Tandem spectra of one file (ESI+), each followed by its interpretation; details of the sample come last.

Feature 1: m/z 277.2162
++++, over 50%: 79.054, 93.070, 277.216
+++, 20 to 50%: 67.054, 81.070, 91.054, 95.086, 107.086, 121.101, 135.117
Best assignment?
Lipid FA 18:3;O (C18H30O3, [M+H-H2O]+), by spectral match. (fatty acid). tR 175 s.
Peak formulas, by exact mass: 67.054: C5H7+; 79.054: C6H7+; 81.070: C6H9+; 91.054: C7H7+; 93.070: C7H9+; 95.086: C7H11+; 107.086: C8H11+; 121.101: C9H13+; 135.117: C10H15+; 277.216: C18H29O2+ (precursor)

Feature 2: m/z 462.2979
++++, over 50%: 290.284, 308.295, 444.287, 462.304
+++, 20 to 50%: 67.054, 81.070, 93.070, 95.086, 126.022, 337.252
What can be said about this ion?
Unassigned. tR 175 s.

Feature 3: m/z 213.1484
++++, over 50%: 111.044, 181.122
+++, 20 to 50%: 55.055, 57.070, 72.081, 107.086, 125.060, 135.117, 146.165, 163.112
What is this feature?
C12H21O3+; most likely C12H20O3 as [M+H]+. No structure assigned. Confidence 0.90. tR 174 s.
Peak formulas, by exact mass: 55.055: C4H7+; 57.070: C4H9+; 107.086: C8H11+; 111.044: C6H7O2+; 125.060: C7H9O2+ (loss of C5H12O); 135.117: C10H15+ (loss of C2H6O3); 163.112: C11H15O+ (loss of CH6O2); 181.122: C11H17O2+ (loss of CH4O)

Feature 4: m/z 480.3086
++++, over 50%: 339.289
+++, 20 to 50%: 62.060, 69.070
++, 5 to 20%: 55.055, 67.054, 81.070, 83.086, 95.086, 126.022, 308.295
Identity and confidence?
Fragments are those of a lysophosphatidylethanolamine. Mass fits LPE 18:1, C23H46NO7P, as [M+H]+. The chain is known only by its carbons and double bonds. tR 176 s.
Peak formulas, by exact mass: 55.055: C4H7+; 62.060: C2H8NO+; 67.054: C5H7+; 69.070: C5H9+; 81.070: C6H9+; 83.086: C6H11+; 95.086: C7H11+; 308.295: C20H38NO+; 339.289: C21H39O3+

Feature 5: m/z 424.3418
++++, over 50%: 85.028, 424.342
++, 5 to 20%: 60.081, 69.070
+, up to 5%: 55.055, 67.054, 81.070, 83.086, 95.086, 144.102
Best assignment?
Composition C25H46NO4+; not identified further. Confidence 1.00. tR 173 s.
Peak formulas, by exact mass: 55.055: C4H7+; 60.081: C3H10N+; 69.070: C5H9+; 85.028: C4H5O2+; 424.342: C25H46NO4+ (precursor)

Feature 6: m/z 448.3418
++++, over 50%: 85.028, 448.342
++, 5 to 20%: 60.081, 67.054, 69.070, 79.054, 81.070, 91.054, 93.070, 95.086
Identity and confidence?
[M+H]+ of CAR 20:4, C27H45NO4; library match, given at the level the spectrum supports. Belongs to acylcarnitine. tR 174 s.
Peak formulas, by exact mass: 60.081: C3H10N+; 67.054: C5H7+; 69.070: C5H9+; 79.054: C6H7+; 81.070: C6H9+; 85.028: C4H5O2+; 91.054: C7H7+; 93.070: C7H9+; 95.086: C7H11+; 448.342: C27H46NO4+ (precursor)

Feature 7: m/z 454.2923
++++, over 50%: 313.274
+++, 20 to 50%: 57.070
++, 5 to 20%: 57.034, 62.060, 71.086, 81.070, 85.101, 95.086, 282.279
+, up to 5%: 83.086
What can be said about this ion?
Level 3: LPE 16:0 | C21H44NO7P | [M+H]+. The spectrum gives chain length, not branching or attachment site. tR 174 s.
Peak formulas, by exact mass: 57.034: C3H5O+; 57.070: C4H9+; 62.060: C2H8NO+; 71.086: C5H11+; 81.070: C6H9+; 83.086: C6H11+; 85.101: C6H13+; 95.086: C7H11+; 282.279: C18H36NO+; 313.274: C19H37O3+

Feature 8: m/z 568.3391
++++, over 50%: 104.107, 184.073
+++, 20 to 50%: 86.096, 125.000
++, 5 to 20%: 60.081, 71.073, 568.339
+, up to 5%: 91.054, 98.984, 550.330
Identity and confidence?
LPC 22:6, C30H50NO7P, [M+H]+; lysophosphatidylcholine by its class-specific fragments. tR 173 s.
Peak formulas, by exact mass: 60.081: C3H10N+; 86.096: C5H12N+; 98.984: H4O4P+; 104.107: C5H14NO+; 125.000: C2H6O4P+; 184.073: C5H15NO4P+; 568.339: C30H51NO7P+ (precursor)

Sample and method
Source: Mus musculus
MS platform: Q Exactive
Preparation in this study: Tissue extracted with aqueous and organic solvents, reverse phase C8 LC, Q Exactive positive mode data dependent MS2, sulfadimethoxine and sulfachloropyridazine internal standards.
Treatment: Trypanosoma cruzi infection
Health: Chagas disease
Method: C8 reverse phase, positive mode, Q Exactive ddMS2
Distance from anus: 25 cm
Setting: jejunum
Time: 89 days post infection
Material: small intestine tissue
Data set: Mice GIMap Small-Intestine Positive
Repository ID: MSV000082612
